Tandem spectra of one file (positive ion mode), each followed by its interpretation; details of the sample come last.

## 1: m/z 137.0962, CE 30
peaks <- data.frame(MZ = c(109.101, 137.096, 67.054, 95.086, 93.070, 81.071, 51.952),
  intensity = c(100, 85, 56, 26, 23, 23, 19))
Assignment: The ion is C9H13O+. It comes off at 657 s.
Fragment ions: 67.054 C5H7+; 81.071 C6H9+; 93.070 C7H9+; 95.086 C7H11+; 109.101 C8H13+; 137.096 precursor

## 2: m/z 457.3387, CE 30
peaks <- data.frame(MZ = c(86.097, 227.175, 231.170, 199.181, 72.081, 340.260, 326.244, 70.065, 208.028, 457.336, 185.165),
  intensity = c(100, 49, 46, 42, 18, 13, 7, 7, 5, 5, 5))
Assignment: Likely formula C23H44N4O5 ([M+H]+, ion C23H45N4O5+). It comes off at 658 s.
Fragment ions: 70.065 C4H8N+; 72.081 C4H10N+; 86.097 C5H12N+; 185.165 C10H21N2O+; 199.181 C11H23N2O+; 227.175 C12H23N2O2+; 231.170 C11H23N2O3+; 326.244 C17H32N3O3+; 340.260 C18H34N3O3+; 457.336 precursor

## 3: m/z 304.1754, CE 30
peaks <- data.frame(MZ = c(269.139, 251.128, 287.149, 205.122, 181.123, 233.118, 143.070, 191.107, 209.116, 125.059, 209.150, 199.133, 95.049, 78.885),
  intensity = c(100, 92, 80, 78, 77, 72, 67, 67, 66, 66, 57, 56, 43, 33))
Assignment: Likely formula C14H22O6 ([M+NH4]+, ion C14H26NO6+). It comes off at 658 s.
Fragment ions: 95.049 C6H7O+; 125.059 C7H9O2+; 143.070 C7H11O3+; 181.123 C11H17O2+; 191.107 C12H15O2+; 199.133 C11H19O3+; 205.122 C13H17O2+; 233.118 C14H17O3+; 251.128 C14H19O4+; 269.139 C14H21O5+; 287.149 C14H23O6+

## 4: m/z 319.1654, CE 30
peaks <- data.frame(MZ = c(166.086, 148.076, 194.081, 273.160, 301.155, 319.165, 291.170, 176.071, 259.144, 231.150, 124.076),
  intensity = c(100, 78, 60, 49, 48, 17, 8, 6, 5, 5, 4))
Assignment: The ion is C17H23N2O4+. It comes off at 660 s.
Fragment ions: 148.076 C9H10NO+; 166.086 C9H12NO2+; 176.071 C10H10NO2+; 194.081 C10H12NO3+; 231.150 C14H19N2O+; 259.144 C15H19N2O2+; 273.160 C16H21N2O2+; 291.170 C16H23N2O3+; 301.155 C17H21N2O3+; 319.165 precursor

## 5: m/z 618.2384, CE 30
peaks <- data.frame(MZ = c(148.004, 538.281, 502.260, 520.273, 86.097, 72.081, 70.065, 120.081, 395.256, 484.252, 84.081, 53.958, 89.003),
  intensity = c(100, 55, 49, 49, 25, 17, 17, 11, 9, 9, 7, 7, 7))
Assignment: Likely formula C26H45NO10S2 ([M+Na]+, ion C26H45NNaO10S2+). Likely class: Steroids and steroid derivatives. It comes off at 661 s.
Structure candidates for C26H45NO10S2 [M+Na]+, most likely first: CC(CCC(=O)NCCS(=O)(=O)O)C1CCC2C3C(OS(=O)(=O)O)CC4CC(O)CCC4(C)C3CC(O)C12C, p=0.10; 3-Sulfocholyltaurine, CC(CCC(=O)NCCS(=O)(=O)O)C1CCC2C3C(O)CC4CC(OS(=O)(=O)O)CCC4(C)C3CC(O)C12C, p=0.09; CC(CCC(=O)NCCS(=O)(=O)O)C1CCC2C3C(OS(=O)(=O)O)C(O)C4CC(O)CCC4(C)C3CCC12C, p=0.06; other, p=0.75
Fragment ions: 70.065 C4H8N+; 72.081 C4H10N+; 84.081 C5H10N+; 86.097 C5H12N+; 120.081 C8H10N+; 502.260 C25H42O8S+•; 538.281 C26H45NNaO7S+

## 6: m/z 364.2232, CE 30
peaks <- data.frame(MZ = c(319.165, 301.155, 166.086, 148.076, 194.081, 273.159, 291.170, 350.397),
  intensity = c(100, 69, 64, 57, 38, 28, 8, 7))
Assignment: Formula only (level 4): C19H29N3O4, [M+H]+. It comes off at 662 s.
Fragment ions: 148.076 C9H10NO+; 166.086 C9H12NO2+; 194.081 C10H12NO3+; 273.159 C16H21N2O2+; 291.170 C16H23N2O3+; 301.155 C17H21N2O3+; 319.165 C17H23N2O4+

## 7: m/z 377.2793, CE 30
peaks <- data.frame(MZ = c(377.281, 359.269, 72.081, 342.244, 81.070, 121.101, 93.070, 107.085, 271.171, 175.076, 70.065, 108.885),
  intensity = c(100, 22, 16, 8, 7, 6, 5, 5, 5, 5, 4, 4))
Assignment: Likely formula C22H36N2O3 ([M+H]+, ion C22H37N2O3+). It comes off at 663 s.
Fragment ions: 70.065 C4H8N+; 72.081 C4H10N+; 81.070 C6H9+; 93.070 C7H9+; 107.085 C8H11+; 121.101 C9H13+; 175.076 C11H11O2+; 342.244 C22H32NO2+; 359.269 C22H35N2O2+; 377.281 precursor

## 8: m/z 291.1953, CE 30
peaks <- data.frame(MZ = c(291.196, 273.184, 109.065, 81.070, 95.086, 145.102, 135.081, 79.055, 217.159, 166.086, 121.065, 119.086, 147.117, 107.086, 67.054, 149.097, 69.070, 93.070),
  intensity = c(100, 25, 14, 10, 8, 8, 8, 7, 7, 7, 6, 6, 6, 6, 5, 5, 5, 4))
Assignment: The ion is C18H27O3+. It comes off at 663 s.
Fragment ions: 67.054 C5H7+; 69.070 C5H9+; 79.055 C6H7+; 81.070 C6H9+; 93.070 C7H9+; 95.086 C7H11+; 107.086 C8H11+; 109.065 C7H9O+; 119.086 C9H11+; 121.065 C8H9O+; 135.081 C9H11O+; 145.102 C11H13+; 147.117 C11H15+; 149.097 C10H13O+; 217.159 C15H21O+; 273.184 C18H25O2+; 291.196 precursor

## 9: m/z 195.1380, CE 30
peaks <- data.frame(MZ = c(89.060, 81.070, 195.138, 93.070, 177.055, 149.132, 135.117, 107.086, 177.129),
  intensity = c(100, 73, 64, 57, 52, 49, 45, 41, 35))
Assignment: The ion is C12H19O2+. It comes off at 664 s.
Fragment ions: 81.070 C6H9+; 93.070 C7H9+; 107.086 C8H11+; 135.117 C10H15+; 149.132 C11H17+; 195.138 precursor

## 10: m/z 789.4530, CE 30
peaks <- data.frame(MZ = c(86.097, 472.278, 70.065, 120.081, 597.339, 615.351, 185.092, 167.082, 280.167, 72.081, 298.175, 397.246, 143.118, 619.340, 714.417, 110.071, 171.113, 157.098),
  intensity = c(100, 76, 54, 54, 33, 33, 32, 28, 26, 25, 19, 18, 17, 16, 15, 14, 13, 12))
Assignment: Likely formula C38H60N8O10 ([M+H]+, ion C38H61N8O10+). It comes off at 665 s.
Fragment ions: 70.065 C4H8N+; 72.081 C4H10N+; 86.097 C5H12N+; 110.071 C5H8N3+; 120.081 C8H10N+; 143.118 C7H15N2O+; 157.098 C7H13N2O2+; 167.082 C8H11N2O2+; 171.113 C8H15N2O2+; 185.092 C8H13N2O3+; 280.167 C14H22N3O3+; 298.175 C12H22N6O3+•; 472.278 C21H38N5O7+; 615.351 C31H47N6O7+

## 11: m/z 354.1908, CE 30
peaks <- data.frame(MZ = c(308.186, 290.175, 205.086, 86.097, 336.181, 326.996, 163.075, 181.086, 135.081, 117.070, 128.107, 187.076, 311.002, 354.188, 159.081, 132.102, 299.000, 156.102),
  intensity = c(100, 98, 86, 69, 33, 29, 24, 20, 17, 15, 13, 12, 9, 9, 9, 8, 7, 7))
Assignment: Likely formula C18H27NO6 ([M+H]+, ion C18H28NO6+). Likely class: Carboxylic acids and derivatives. It comes off at 665 s.
Structure candidates for C18H27NO6 [M+H]+, most likely first: CCC(C)C(NC(=O)CC1CCC(=O)C1CC=CCC(=O)O)C(=O)O, p=0.47; other, p=0.53
Fragment ions: 86.097 C5H12N+; 117.070 C9H9+; 128.107 C7H14NO+; 132.102 C6H14NO2+; 135.081 C9H11O+; 156.102 C8H14NO2+; 159.081 C11H11O+; 163.075 C10H11O2+; 181.086 C10H13O3+; 187.076 C12H11O2+; 205.086 C12H13O3+; 290.175 C17H24NO3+; 308.186 C17H26NO4+; 336.181 C18H26NO5+; 354.188 precursor

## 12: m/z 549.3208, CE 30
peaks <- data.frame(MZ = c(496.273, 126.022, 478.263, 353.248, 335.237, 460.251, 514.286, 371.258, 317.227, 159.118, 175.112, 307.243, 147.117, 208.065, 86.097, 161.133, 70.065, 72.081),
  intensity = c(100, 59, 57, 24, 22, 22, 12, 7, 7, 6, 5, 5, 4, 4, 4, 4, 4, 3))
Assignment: Likely formula C26H45NO8S ([M+NH4]+, ion C26H49N2O8S+). It comes off at 666 s.
Structure candidates for C26H45NO8S [M+NH4]+, most likely first: CC(CCC(=O)NCCS(=O)(=O)O)C1CCC2(O)C3C(O)CC4CC(O)CC(O)C4(C)C3CCC12C, p=0.09; CC(CCC(=O)NCCS(=O)(=O)O)C1CCC2C3C(O)CC4C(O)C(O)CCC4(C)C3CC(O)C12C, p=0.05; CC(CCC(=O)NCCS(=O)(=O)O)C1CCC2C3C(O)C(O)C4CC(O)C(O)CC4(C)C3CCC12C (in silico), p=0.04; other, p=0.82
Fragment ions: 86.097 C5H12N+; 126.022 C2H8NO3S+; 147.117 C11H15+; 159.118 C12H15+; 175.112 C12H15O+; 208.065 C7H14NO4S+; 307.243 C23H31+; 317.227 C16H33N2O2S+; 371.258 C24H35O3+; 460.251 C26H38NO4S+; 478.263 C26H40NO5S+; 496.273 C26H42NO6S+

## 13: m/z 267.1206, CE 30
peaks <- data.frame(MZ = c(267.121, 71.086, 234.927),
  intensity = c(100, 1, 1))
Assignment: Likely formula C12H20O5 ([M+Na]+, ion C12H20NaO5+). Another ion of the same compound would help confirm this. It comes off at 667 s.
Fragment ions: 71.086 C5H11+; 267.121 precursor

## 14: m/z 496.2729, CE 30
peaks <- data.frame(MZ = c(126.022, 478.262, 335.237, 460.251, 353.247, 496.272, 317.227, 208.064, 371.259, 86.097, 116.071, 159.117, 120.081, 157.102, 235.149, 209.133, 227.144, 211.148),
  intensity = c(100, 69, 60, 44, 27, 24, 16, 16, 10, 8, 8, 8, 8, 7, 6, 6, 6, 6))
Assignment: The ion is C26H42NO6S+. Co-elutes with scan 12, which gives this ion as a fragment: possibly formed in the source. It comes off at 668 s.
Fragment ions: 86.097 C5H12N+; 116.071 C5H10NO2+; 120.081 C8H10N+; 126.022 C2H8NO3S+; 157.102 C12H13+; 159.117 C12H15+; 208.064 C7H14NO4S+; 209.133 C16H17+; 211.148 C16H19+; 227.144 C16H19O+; 235.149 C18H19+; 317.227 C24H29+; 335.237 C24H31O+; 353.247 C24H33O2+; 371.259 C24H35O3+; 460.251 C26H38NO4S+; 478.262 C26H40NO5S+; 496.272 precursor

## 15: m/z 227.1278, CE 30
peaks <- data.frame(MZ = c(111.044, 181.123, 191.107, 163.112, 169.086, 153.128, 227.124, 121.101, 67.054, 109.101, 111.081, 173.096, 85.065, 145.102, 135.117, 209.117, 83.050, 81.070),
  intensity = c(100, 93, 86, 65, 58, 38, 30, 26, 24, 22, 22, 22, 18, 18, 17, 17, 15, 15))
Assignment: The ion is C12H19O4+. May be an in-source fragment. It comes off at 668 s.
Fragment ions: 67.054 C5H7+; 81.070 C6H9+; 83.050 C5H7O+; 85.065 C5H9O+; 109.101 C8H13+; 111.044 C6H7O2+; 111.081 C7H11O+; 121.101 C9H13+; 135.117 C10H15+; 145.102 C11H13+; 153.128 C10H17O+; 163.112 C11H15O+; 169.086 C9H13O3+; 173.096 C12H13O+; 181.123 C11H17O2+; 191.107 C12H15O2+; 209.117 C12H17O3+

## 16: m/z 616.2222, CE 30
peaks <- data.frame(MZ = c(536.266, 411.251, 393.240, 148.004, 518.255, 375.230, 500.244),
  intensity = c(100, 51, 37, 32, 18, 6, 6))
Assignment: Likely formula C26H43NO10S2 ([M+Na]+, ion C26H43NNaO10S2+). Likely class: Steroids and steroid derivatives. It comes off at 671 s.
Structure candidates for C26H43NO10S2 [M+Na]+, most likely first: CC(CCC(=O)NCCS(=O)(=O)O)C1CCC2C3C(=O)CC4CC(OS(=O)(=O)O)CCC4(C)C3CC(O)C12C (in silico), p=0.07; CC(CCC(=O)NCCS(=O)(=O)O)C1CCC2C3C(OS(=O)(=O)O)CC4CC(=O)CCC4(C)C3CC(O)C12C (in silico), p=0.04; other, p=0.89
Fragment ions: 411.251 C24H36NaO4+; 518.255 C26H41NNaO6S+; 536.266 C26H43NNaO7S+

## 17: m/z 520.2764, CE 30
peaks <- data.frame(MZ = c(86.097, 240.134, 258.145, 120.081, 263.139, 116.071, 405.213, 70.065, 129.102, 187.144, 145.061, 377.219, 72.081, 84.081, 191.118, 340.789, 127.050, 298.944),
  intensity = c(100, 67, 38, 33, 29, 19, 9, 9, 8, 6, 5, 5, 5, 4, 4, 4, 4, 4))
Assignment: Likely formula C25H37N5O7 ([M+H]+, ion C25H38N5O7+). It comes off at 671 s.
Fragment ions: 70.065 C4H8N+; 72.081 C4H10N+; 84.081 C5H10N+; 86.097 C5H12N+; 116.071 C5H10NO2+; 120.081 C8H10N+; 129.102 C6H13N2O+; 145.061 C5H9N2O3+; 187.144 C9H19N2O2+; 240.134 C11H18N3O3+; 258.145 C11H20N3O4+; 263.139 C14H19N2O3+; 377.219 C19H29N4O4+; 405.213 C20H29N4O5+

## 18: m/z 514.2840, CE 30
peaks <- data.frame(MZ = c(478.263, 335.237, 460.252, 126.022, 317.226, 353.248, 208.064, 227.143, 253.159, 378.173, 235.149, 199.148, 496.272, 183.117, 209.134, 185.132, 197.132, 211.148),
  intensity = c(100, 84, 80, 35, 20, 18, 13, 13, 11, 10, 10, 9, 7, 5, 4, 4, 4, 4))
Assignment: The ion is C26H44NO7S+. It comes off at 672 s.
Fragment ions: 126.022 C2H8NO3S+; 183.117 C14H15+; 185.132 C14H17+; 197.132 C15H17+; 199.148 C15H19+; 208.064 C7H14NO4S+; 211.148 C16H19+; 227.143 C16H19O+; 235.149 C18H19+; 253.159 C18H21O+; 317.226 C24H29+; 335.237 C24H31O+; 353.248 C24H33O2+; 460.252 C26H38NO4S+; 478.263 C26H40NO5S+; 496.272 C26H42NO6S+

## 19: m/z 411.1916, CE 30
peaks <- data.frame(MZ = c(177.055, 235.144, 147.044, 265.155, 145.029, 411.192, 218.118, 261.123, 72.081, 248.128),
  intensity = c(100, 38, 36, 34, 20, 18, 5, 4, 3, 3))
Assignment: The ion is C23H27N2O5+. It comes off at 672 s.
Fragment ions: 145.029 C9H5O2+; 147.044 C9H7O2+; 177.055 C10H9O3+; 218.118 C13H16NO2+; 235.144 C13H19N2O2+; 261.123 C14H17N2O3+; 265.155 C14H21N2O3+; 411.192 precursor

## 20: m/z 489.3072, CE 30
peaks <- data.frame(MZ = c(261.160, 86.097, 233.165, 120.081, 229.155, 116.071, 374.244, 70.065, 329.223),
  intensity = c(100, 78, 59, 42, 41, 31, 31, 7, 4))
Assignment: Likely formula C26H40N4O5 ([M+H]+, ion C26H41N4O5+). It comes off at 672 s.
Structure candidates for C26H40N4O5 [M+H]+, most likely first: CCC(C)C(N)C(=O)NC(Cc1ccccc1)C(=O)NC(C(=O)N1CCCC1C(=O)O)C(C)CC (in silico), p=0.09; CCC(C)C(N)C(=O)NC(Cc1ccccc1)C(=O)NC(CC(C)C)C(=O)N1CCCC1C(=O)O (in silico), p=0.03; CCC(C)C(NC(=O)C(Cc1ccccc1)NC(=O)C(N)CC(C)C)C(=O)N1CCCC1C(=O)O (in silico), p=0.03; other, p=0.85
Fragment ions: 70.065 C4H8N+; 86.097 C5H12N+; 116.071 C5H10NO2+; 120.081 C8H10N+; 229.155 C11H21N2O3+; 233.165 C14H21N2O+; 261.160 C15H21N2O2+; 329.223 C20H29N2O2+; 374.244 C21H32N3O3+

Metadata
MS platform: Thermo Q Exactive Orbitrap
Preparation in this study: Intestinal contents lysed in acetonitrile/methanol/ammonium bicarbonate, proteins precipitated with methanol, dried and reconstituted; RPLC positive mode on Hypersil Gold C18, Q Exactive HF Orbitrap, 30 min gradient.
Study design: Mouse intestinal contents were profiled by untargeted metabolomics to see how enterotoxigenic Bacteroides fragilis and its toxin BFT change the gut metabolome.
Run type: pooled QC
This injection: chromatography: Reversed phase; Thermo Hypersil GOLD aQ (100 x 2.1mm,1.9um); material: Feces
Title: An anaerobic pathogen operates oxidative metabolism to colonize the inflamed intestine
